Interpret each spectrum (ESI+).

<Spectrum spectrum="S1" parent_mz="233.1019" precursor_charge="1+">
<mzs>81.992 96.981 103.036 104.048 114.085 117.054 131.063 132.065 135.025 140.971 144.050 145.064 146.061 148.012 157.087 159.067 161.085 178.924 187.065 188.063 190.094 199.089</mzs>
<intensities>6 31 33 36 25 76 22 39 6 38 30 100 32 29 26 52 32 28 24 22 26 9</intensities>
<ion>"C3NO2+" "" "" "C7H6N+" "" "" "" "" "" "" "" "" "C9H8NO+ (loss of C2H5N3O)" "" "" "C8H7N4+ (loss of C3H6O2)" "" "" "" "" "" ""</ion>
</Spectrum>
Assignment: The ion is C11H13N4O2+. Likely class: Diazanaphthalenes. (p = 1.00). Retention 166 s.

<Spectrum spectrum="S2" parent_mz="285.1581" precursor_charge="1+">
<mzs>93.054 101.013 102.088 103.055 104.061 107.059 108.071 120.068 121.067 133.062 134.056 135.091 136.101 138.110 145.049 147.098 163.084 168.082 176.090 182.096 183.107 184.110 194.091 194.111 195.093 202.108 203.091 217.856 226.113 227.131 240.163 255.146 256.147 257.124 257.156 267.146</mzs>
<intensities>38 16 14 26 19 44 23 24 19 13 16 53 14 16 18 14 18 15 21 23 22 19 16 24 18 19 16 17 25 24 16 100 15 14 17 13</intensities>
<ion>"" "" "" "C8H7+" "" "C6H7N2+" "" "" "" "" "" "C8H11N2+" "" "" "" "" "C9H11N2O+" "C12H10N+" "" "C13H12N+" "" "C13H14N+" "" "" "C13H11N2+ (loss of C4H10O2)" "" "" "" "" "" "" "C16H19N2O+ (loss of CH2O)" "" "" "" "C17H19N2O+ (loss of H2O)"</ion>
</Spectrum>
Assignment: Best structure, with high confidence: tropicamide, CCN(Cc1ccncc1)C(=O)C(CO)c1ccccc1 (C17H20N2O2, [M+H]+). (p = 1.00). Retention 174 s.
Chance of each structure for C17H20N2O2 [M+H]+: tropicamide, CCN(Cc1ccncc1)C(=O)C(CO)c1ccccc1 (100%); other (0%)

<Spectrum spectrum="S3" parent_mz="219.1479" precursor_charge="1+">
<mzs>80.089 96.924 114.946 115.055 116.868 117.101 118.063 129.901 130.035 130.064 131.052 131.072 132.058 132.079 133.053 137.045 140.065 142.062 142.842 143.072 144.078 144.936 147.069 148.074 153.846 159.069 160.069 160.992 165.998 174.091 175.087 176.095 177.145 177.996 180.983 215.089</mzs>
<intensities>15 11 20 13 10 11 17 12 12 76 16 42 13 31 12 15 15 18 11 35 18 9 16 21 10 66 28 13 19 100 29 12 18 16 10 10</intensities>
<ion>"" "" "" "C9H7+" "" "C5H13N2O+" "C8H8N+" "" "" "C9H8N+ (loss of C4H11NO)" "" "" "" "C9H10N+ (loss of C4H9NO)" "" "" "" "" "" "" "" "" "" "C9H10NO+ (loss of C4H9N)" "" "" "" "" "" "C11H12NO+ (loss of C2H7N)" "C10H11N2O+ (loss of C3H8)" "" "" "" "" ""</ion>
</Spectrum>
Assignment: The ion is C13H19N2O+. Likely class: Indoles and derivatives. (p = 0.97). Retention 180 s.
Chance of each structure for C13H18N2O [M+H]+: 5-MeO-DMT, COc1ccc2[nH]cc(CCN(C)C)c2c1 (21%); other (79%)

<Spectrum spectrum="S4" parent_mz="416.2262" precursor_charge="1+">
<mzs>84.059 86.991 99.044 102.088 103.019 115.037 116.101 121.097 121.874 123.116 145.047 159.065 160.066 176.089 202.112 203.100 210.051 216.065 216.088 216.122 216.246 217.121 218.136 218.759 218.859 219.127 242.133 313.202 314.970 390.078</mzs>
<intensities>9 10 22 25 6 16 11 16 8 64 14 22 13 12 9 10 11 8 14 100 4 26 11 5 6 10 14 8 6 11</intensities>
<ion>"" "" "C5H7O2+" "" "" "C5H7O3+" "" "" "" "C9H15+" "C6H9O4+" "C7H11O4+" "" "C7H14NO4+" "" "" "" "C12H10NO3+" "C9H14NO5+" "C10H18NO4+" "" "C14H17O2+" "C10H20NO4+" "" "" "" "" "C17H29O5+" "" ""</ion>
</Spectrum>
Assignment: Ion C20H34NO8+, likely [M+H]+ of C20H33NO8; structure open. (p = 0.93). Retention 190 s.
Chance of each structure for C20H33NO8 [M+H]+: COC(=O)CCC(=O)OCCN1C(C)(C)CC(OC(=O)CCC(=O)O)CC1(C)C (in silico) (17%); other (83%)

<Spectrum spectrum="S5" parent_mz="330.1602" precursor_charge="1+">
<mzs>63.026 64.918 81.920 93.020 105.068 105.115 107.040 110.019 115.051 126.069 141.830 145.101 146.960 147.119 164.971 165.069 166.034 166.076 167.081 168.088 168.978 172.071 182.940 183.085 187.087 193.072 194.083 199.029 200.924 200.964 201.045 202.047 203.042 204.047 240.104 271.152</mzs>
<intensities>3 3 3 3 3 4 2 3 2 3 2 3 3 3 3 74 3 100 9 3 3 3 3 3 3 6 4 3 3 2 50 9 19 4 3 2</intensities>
<ion>"" "" "" "" "" "" "" "" "" "" "" "" "" "" "" "C13H9+" "" "" "" "" "" "" "" "" "" "" "" "" "" "" "C13H10Cl+" "" "" "" "" ""</ion>
</Spectrum>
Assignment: The ion is C20H25ClNO+. Likely class: Benzene and substituted derivatives. (p = 0.98). Retention 269 s.

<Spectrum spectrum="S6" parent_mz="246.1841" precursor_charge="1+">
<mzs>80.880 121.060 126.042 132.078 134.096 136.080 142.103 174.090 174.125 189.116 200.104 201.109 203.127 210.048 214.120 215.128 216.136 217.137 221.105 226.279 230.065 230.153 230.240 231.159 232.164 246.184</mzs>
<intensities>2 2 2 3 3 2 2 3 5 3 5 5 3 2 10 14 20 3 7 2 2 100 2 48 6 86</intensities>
<ion>"" "" "" "" "" "" "" "" "" "" "" "" "" "" "" "" "C14H18NO+ (loss of C2H6)" "" "" "" "" "C15H20NO+ (loss of CH4)" "" "" "" "C16H24NO+ precursor"</ion>
</Spectrum>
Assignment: Ion C16H24NO+, likely [M+H]+ of C16H23NO; structure open. (p = 0.92). Retention 389 s.
Chance of each structure for C16H23NO [M+H]+: 5,7-ditert-butyl-2-methyl-1,3-benzoxazole, Cc1nc2cc(C(C)(C)C)cc(C(C)(C)C)c2o1 (33%); 6,8-ditert-butyl-2H-pyrano[2,3-c]pyridine, CC(C)(C)c1cc2c(c(C(C)(C)C)n1)OCC=C2 (4%); other (63%)

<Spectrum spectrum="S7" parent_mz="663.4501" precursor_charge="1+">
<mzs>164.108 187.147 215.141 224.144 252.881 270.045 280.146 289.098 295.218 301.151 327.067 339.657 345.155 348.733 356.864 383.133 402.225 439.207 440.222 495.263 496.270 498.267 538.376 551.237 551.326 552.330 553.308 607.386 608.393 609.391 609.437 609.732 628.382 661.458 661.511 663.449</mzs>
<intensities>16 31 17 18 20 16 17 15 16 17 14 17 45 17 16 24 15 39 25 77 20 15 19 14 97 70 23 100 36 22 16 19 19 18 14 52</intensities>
<ion>"" "C14H19+" "C15H19O+" "" "" "" "" "" "" "" "" "" "" "" "" "" "" "C26H32O4P+" "" "C30H40O4P+" "" "" "" "" "C34H48O4P+" "" "" "C38H56O4P+ (loss of C4H8)" "" "" "C39H62O3P+ (loss of C3H2O)" "" "" "" "" "C42H64O4P+ precursor"</ion>
</Spectrum>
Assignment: The ion is C42H64O4P+. (p = 0.95). Retention 479 s.
Chance of each structure for C42H63O4P [M+H]+: Tris(2,4-di-tert-butylphenyl)phosphate, CC(C)(C)c1ccc(OP(=O)(Oc2ccc(C(C)(C)C)cc2C(C)(C)C)Oc2ccc(C(C)(C)C)cc2C(C)(C)C)c(C(C)(C)C)c1 (21%); tris(2,6-ditert-butylphenyl) phosphate, CC(C)(C)c1cccc(C(C)(C)C)c1OP(=O)(Oc1c(C(C)(C)C)cccc1C(C)(C)C)Oc1c(C(C)(C)C)cccc1C(C)(C)C (7%); other (72%)

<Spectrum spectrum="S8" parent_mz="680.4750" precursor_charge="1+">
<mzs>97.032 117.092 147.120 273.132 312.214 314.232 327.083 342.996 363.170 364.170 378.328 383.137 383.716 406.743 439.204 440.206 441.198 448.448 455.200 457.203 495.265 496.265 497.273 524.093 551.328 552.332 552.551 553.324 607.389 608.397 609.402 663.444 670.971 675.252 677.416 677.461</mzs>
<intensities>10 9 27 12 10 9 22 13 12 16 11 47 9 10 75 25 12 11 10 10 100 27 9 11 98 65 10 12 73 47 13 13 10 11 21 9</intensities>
<ion>"" "" "" "" "" "" "" "" "" "" "" "C22H24O4P+" "" "" "C26H32O4P+" "" "" "C30H58NO+" "" "" "C30H40O4P+" "C29H39NO4P+" "" "" "C34H48O4P+" "" "" "" "C38H56O4P+ (loss of C4H11N)" "" "" "" "" "" "" ""</ion>
</Spectrum>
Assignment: The ion is C42H67NO4P+. Likely class: Organic phosphoric acids and derivatives. (p = 0.94). Retention 490 s.

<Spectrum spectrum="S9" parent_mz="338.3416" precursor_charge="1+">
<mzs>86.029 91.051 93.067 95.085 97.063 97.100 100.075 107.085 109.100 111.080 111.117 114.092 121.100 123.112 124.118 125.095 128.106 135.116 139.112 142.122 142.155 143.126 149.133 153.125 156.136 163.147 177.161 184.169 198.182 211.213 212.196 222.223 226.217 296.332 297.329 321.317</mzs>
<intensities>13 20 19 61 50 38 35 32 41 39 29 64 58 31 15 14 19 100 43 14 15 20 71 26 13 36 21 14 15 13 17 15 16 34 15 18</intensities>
<ion>"" "" "" "C7H11+" "C6H9O+" "C7H13+" "C5H10NO+" "C8H11+" "C8H13+" "C7H11O+" "C8H15+" "C6H12NO+" "C9H13+" "" "" "C8H13O+" "C7H14NO+" "C10H15+" "C9H15O+" "C8H16NO+" "" "" "C11H17+" "C10H17O+" "C9H18NO+" "C12H19+" "" "C11H22NO+" "" "" "" "C15H28N+" "C14H28NO+" "C20H42N+ (loss of C2H2O)" "" "C22H41O+ (loss of NH3)"</ion>
</Spectrum>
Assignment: Ion C22H44NO+, likely [M+H]+ of C22H43NO; structure open. Likely class: Fatty Acyls. (p = 0.94). Retention 496 s.

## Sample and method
Acquired on: maXis
Study design: A library of known pharmacologically active compounds was pooled by plate row and analysed by LC-MS/MS to build reference spectra for a spectral library. Each run holds a pool of compounds from one library stock plate, with no biological comparison.
Run details: run type: standard; extract: methanol; dose: 10 µM
Study: NIH Pharmacologically Active Library
